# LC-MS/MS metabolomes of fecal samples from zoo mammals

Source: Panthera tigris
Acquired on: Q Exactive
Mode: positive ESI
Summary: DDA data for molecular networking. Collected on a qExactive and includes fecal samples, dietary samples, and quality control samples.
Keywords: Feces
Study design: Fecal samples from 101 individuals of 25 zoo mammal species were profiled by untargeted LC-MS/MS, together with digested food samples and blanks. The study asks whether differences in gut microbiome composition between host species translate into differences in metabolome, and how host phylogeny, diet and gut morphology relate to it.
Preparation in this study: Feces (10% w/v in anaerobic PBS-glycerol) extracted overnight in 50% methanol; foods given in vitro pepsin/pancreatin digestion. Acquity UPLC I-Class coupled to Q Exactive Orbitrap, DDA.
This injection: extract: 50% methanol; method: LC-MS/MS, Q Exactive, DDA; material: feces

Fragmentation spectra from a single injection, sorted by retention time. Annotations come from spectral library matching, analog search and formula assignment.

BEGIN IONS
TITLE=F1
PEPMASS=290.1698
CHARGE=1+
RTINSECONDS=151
74.0600 100 C3H8NO+
86.0964 91 C5H12N+
189.1233 80 C8H17N2O3+
131.0815 76 C5H11N2O2+
159.0764 71 C6H11N2O3+
143.1179 62 C7H15N2O+
132.1019 59 C6H14NO2+
84.0444 16 C4H6NO+
113.0708 15 C5H9N2O+
171.1128 10 C8H15N2O2+
56.0498 9 C3H6N+
86.0600 7 C4H8NO+
141.0658 7 C6H9N2O2+
70.0652 6 C4H8N+
115.0501 5 C4H7N2O2+
103.0865 4 C4H11N2O+
243.0795 4
84.0807 4
END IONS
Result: Ion formula C12H24N3O5+; adduct and structure open. Class: Carboxylic acids and derivatives. (p = 1.00)

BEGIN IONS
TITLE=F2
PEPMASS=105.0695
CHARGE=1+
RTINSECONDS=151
105.0696 100 precursor
79.0540 20 C6H7+ (C2H2 lost)
103.0540 15
95.0489 6
53.0388 3 C4H5+ (C4H4 lost)
77.0383 1
END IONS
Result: Ion formula C8H9+; adduct and structure open. (p = 1.00)

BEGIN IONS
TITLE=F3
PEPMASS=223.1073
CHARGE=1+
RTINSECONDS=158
120.0807 100 C8H10N+ phenylalanine immonium
166.0862 75 C9H12NO2+ (*NC(Cc1ccccc1)C(=O)O)
177.1022 23 C10H13N2O+ (CH2O2 lost)
223.1078 3 precursor
149.0122 3
149.0598 3 C9H9O2+ (*C(Cc1ccccc1)C(=O)O)
END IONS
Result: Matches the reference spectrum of Glycyl-L-phenylalanine. Formula C11H14N2O3, ion [M+H]+, structure NCC(=O)NC(Cc1ccccc1)C(=O)O.

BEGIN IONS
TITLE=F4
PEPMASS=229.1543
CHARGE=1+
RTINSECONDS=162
116.0706 100 C5H10NO2+
86.0964 56 C5H12N+
209.0599 12
164.9844 11
70.0652 8 C4H8N+
199.0078 7
229.1548 7 precursor
154.9817 4
188.0005 3
113.9637 2
183.0762 2
211.0083 2
172.9925 2
END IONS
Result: C11H21N2O3+; most likely C11H20N2O3 as [M+H]+. No structure assigned. Class: Carboxylic acids and derivatives. (p = 0.99).
Chance of each structure for C11H20N2O3 [M+H]+: Leucylproline, CC(C)CC(N)C(=O)N1CCCC1C(=O)O (0.18); H-Ile-Pro-OH, CCC(C)C(N)C(=O)N1CCCC1C(=O)O (0.12); none of these (0.70)

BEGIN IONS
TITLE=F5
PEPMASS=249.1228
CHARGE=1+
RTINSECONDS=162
232.0965 100 C13H14NO3+ (NH3 lost)
158.0964 57 C11H12N+ (C2H5NO3 lost)
214.0860 56 C13H12NO2+ (H2O + NH3 lost)
172.0755 42 C11H10NO+ (C2H7NO2 lost)
144.0807 26 C10H10N+
188.0704 18 C11H10NO2+ (C2H7NO lost)
168.0806 14 C12H10N+ (CH7NO3 lost)
231.1125 12 C13H15N2O2+ (H2O lost)
130.0651 7 C9H8N+
196.0755 6 C13H10NO+ (2 H2O + NH3 lost)
186.0914 4
154.0650 4
202.0860 3
170.0964 2
185.1070 2
174.0910 2
END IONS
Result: C13H17N2O3+; most likely C13H16N2O3 as [M+H]+. No structure assigned. (p = 0.80).
Chance of each structure for C13H16N2O3 [M+H]+: 2-amino-3-[2-(2-hydroxyethyl)-1H-indol-3-yl]propanoic acid, NC(Cc1c(CCO)[nH]c2ccccc12)C(=O)O (0.19); NC(CC12OCCC1Nc1ccccc12)C(=O)O (0.03); NC(CC12CCOC1Nc1ccccc12)C(=O)O (0.03); none of these (0.75)

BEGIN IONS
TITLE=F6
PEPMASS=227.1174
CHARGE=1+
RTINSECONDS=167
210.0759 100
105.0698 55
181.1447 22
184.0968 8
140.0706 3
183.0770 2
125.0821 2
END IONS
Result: Unknown.

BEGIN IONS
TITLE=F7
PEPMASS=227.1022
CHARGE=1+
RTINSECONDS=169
210.0759 100 C10H12NO4+ (NH3 lost)
227.1024 77 precursor
181.1446 10
105.0699 8 C8H9+
184.0968 8 C9H14NO3+ (HNCO lost)
140.0706 3
100.1120 2
END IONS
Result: C10H15N2O4+; most likely C10H14N2O4 as [M+H]+. No structure assigned. (p = 0.75).
Chance of each structure for C10H14N2O4 [M+H]+: Porphobilinogen, NCc1[nH]cc(CCC(=O)O)c1CC(=O)O (0.35); none of these (0.65)

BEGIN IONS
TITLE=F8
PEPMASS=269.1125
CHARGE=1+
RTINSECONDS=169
205.0971 100 C11H13N2O2+ (CH2O2 + H2O lost)
178.0862 66 C10H12NO2+ (C2H5NO3 lost)
134.0964 42 C9H12N+
161.1073 36 C10H13N2+
126.0220 13
197.1284 11 C10H17N2O2+ (C2O3 lost)
84.0808 7 C5H10N+
120.0807 6 C8H10N+
223.1072 6 C11H15N2O3+ (CH2O2 lost)
177.0070 5
130.0863 4 C6H12NO2+
86.0965 3
162.0913 3
149.0127 3
125.0960 3
END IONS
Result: C12H17N2O5+; most likely C12H16N2O5 as [M+H]+. No structure assigned. Class: Carboxylic acids and derivatives. (p = 0.97).
Chance of each structure for C12H16N2O5 [M+H]+: NC(CCCCn1c(C=O)ccc1C(=O)O)C(=O)O (in silico) (0.18); none of these (0.82)

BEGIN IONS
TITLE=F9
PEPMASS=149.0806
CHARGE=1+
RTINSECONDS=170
57.0338 100 C3H5O+ (C3H8O3 lost)
75.0441 91 C3H7O2+ (C3H6O2 lost)
87.0440 32 C4H7O2+ (C2H6O2 lost)
97.0076 28
84.0150 20
130.0079 20
149.0811 19 precursor
131.0704 17 C6H11O3+ (H2O lost)
93.0201 15
59.0494 13 C3H7O+ (C3H6O3 lost)
107.9599 12
120.0235 12
93.0700 11
121.0282 11
121.0647 10
88.0758 9
132.0449 9
84.0443 5
END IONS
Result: Ion formula C6H13O4+; adduct and structure open. (p = 0.99)

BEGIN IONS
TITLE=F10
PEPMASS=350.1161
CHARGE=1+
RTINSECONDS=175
106.0650 100 C7H8N+ (*C(N)c1ccccc1)
192.0474 22 C10H10NOS+
160.0425 22 C6H10NO2S+
174.0547 21 C10H8NO2+
114.0007 10 C4H4NOS+
164.0526 8 C9H10NS+
70.0651 7 C4H8N+
114.0371 3 C5H8NS+
118.0649 3 C8H8N+
211.0709 3 C9H11N2O4+
165.0658 2 C8H9N2O2+
218.0265 2 C11H8NO2S+
END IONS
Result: Ampicillin, C16H19N3O4S, [M+H]+, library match (level 2). SMILES CC1(C)SC2C(N=C(O)C(N)c3ccccc3)C(=O)N2C1C(=O)O

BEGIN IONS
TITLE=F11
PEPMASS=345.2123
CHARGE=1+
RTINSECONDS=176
186.1237 100 C8H16N3O2+
72.0808 47 C4H10N+
169.0971 21 C8H13N2O2+
141.1023 18 C7H13N2O+
86.0964 16 C5H12N+
127.0866 10 C6H11N2O+
214.1187 8 C9H16N3O3+
132.1017 7 C6H14NO2+
282.1118 7
311.1594 6
70.0652 5 C4H8N+
84.0808 5 C5H10N+
87.0554 4 C3H7N2O+
152.0705 4 C8H10NO2+
200.1422 4
116.0707 3
231.1705 3
269.1498 3
END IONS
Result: C15H29N4O5+; most likely C15H28N4O5 as [M+H]+. No structure assigned. (p = 0.97).
Chance of each structure for C15H28N4O5 [M+H]+: Asn-Val-Ile, CCC(C)C(NC(=O)C(NC(=O)C(N)CC(N)=O)C(C)C)C(=O)O (0.11); Asn-Val-Leu, CC(C)CC(NC(=O)C(NC(=O)C(N)CC(N)=O)C(C)C)C(=O)O (0.05); none of these (0.84)

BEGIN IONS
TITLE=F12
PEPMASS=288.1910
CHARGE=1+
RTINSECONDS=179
129.1021 100 C6H13N2O+
72.0808 37 C4H10N+
86.0963 19 C5H12N+
132.1018 15 C6H14NO2+
157.0971 14 C7H13N2O2+
189.1230 6 C8H17N2O3+ (C5H9NO lost)
143.1178 4 C7H15N2O+
END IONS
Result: C13H26N3O4+; most likely C13H25N3O4 as [M+H]+. No structure assigned. Class: Carboxylic acids and derivatives. (p = 1.00).
Chance of each structure for C13H25N3O4 [M+H]+: Gly-Val-Leu, CC(C)CC(NC(=O)C(NC(=O)CN)C(C)C)C(=O)O (0.32); Gly-Val-Ile, CCC(C)C(NC(=O)C(NC(=O)CN)C(C)C)C(=O)O (0.07); none of these (0.61)
